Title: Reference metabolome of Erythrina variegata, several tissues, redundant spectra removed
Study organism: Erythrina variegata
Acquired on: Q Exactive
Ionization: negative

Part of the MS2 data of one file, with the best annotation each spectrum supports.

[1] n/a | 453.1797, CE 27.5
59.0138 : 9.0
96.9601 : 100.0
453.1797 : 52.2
Composition C19H33O10S-; not identified further. Confidence 1.00.

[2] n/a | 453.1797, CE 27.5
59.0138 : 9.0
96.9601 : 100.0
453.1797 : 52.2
Composition C19H33O10S-; not identified further. Confidence 1.00.

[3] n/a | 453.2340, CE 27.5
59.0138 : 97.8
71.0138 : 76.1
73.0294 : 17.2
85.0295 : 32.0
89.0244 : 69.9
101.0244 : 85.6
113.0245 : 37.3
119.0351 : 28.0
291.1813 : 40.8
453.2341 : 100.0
Composition C20H37O11-; not identified further. Confidence 1.00.

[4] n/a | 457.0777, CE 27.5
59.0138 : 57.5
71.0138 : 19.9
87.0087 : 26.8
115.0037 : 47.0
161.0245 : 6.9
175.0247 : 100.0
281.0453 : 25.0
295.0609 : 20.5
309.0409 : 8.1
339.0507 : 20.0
Composition C22H17O11-; not identified further. Confidence 0.99.

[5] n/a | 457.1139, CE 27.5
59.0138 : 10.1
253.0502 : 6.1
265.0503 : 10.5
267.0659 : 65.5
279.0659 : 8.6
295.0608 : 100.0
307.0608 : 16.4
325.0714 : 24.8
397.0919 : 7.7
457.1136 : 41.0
Likely formula C23H22O10 ([M-H]-, ion C23H21O10-). Likely class: Flavonoids. Confidence 1.00.

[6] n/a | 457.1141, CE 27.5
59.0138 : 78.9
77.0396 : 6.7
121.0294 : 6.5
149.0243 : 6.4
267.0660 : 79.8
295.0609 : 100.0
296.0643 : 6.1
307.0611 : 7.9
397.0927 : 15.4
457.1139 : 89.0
Composition C23H21O10-; not identified further. Confidence 1.00.

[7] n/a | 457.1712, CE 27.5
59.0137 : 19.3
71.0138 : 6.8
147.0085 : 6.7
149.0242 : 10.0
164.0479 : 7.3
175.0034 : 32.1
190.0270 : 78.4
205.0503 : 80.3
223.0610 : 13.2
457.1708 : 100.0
Likely formula C21H30O11 ([M-H]-, ion C21H29O11-). Confidence 1.00.

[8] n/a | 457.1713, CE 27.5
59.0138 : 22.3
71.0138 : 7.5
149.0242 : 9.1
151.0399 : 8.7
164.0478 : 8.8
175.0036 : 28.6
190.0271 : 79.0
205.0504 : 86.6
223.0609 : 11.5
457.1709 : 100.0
Likely formula C21H30O11 ([M-H]-, ion C21H29O11-). Confidence 1.00.
